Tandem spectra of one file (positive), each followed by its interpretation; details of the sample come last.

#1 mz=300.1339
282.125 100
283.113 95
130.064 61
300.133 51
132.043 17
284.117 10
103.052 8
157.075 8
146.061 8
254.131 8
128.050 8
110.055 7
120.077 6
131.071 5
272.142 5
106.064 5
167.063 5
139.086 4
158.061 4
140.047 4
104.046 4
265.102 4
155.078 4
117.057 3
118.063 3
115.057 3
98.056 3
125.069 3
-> Composition C16H18N3O3+; not identified further. Elutes at 449 s.
Annotated peaks: 106.064 C7H8N+; 120.077 C3H10N3O2+; 128.050 C9H6N+; 130.064 C9H8N+; 132.043 C8H6NO+; 139.086 C7H11N2O+; 157.075 C10H9N2+; 282.125 C16H16N3O2+ (loss of H2O); 300.133 precursor

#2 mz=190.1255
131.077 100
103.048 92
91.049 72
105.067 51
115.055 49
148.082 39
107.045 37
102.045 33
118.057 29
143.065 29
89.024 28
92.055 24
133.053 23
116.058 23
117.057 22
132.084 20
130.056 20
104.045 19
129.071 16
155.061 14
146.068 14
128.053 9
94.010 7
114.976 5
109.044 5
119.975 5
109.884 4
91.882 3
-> Unknown. Elutes at 557 s.

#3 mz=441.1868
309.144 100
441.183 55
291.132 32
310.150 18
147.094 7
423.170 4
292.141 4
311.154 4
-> Not annotated. Elutes at 292 s.

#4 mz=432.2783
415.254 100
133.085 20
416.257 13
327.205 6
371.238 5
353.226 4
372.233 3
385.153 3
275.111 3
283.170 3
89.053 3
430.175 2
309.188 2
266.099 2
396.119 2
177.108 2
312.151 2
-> Unassigned. Elutes at 430 s.

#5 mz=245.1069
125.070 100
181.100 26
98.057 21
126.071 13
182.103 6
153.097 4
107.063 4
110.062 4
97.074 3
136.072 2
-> No annotation. Elutes at 216 s.

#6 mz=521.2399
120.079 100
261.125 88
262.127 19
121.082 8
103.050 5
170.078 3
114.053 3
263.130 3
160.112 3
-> Composition C28H33N4O6+; not identified further. Class: Carboxylic acids and derivatives. Elutes at 406 s.
Annotated peaks: 103.050 C3H7N2O2+; 120.079 C8H10N+

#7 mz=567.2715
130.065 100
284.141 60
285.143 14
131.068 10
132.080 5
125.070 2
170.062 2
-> Composition C32H35N6O4+; not identified further. Class: Carboxylic acids and derivatives. Elutes at 560 s.
Annotated peaks: 130.065 C9H8N+; 132.080 C9H10N+

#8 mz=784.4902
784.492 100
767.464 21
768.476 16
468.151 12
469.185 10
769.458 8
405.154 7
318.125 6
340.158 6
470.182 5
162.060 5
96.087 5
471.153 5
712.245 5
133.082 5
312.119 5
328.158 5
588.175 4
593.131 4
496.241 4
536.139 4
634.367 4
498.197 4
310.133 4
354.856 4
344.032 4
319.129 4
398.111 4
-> Unassigned. Elutes at 573 s.

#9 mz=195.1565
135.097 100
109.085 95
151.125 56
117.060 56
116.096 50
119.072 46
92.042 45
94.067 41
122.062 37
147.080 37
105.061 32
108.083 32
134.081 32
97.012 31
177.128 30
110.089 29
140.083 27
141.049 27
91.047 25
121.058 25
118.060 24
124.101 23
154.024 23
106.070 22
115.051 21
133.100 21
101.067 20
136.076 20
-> No annotation. Elutes at 492 s.

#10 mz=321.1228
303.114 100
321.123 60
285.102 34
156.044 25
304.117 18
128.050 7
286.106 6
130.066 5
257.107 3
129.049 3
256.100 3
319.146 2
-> Tentative composition C19H17N2O3+. Elutes at 628 s.
Annotated peaks: 128.050 C9H6N+; 130.066 C9H8N+; 156.044 C10H6NO+; 285.102 C19H13N2O+ (loss of 2 H2O); 303.114 C19H15N2O2+ (loss of H2O); 321.123 precursor

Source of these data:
Organism: Bacillus tequilensis
Mass spectrometer: micrOTOF-Q II
Preparation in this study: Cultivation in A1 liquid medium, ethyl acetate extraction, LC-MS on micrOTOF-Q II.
Study design: Marine bacteria isolated from Brazilian waters were grown in A1 liquid medium and extracted with ethyl acetate. The design compares different isolates against a medium-only control.
Sample: extract: ethyl acetate; material: bacterial culture extract; method: micrOTOF-Q II; medium: A1 liquid medium; strain: BRB-191
Study: Marine Bacteria from Sao / Brazil
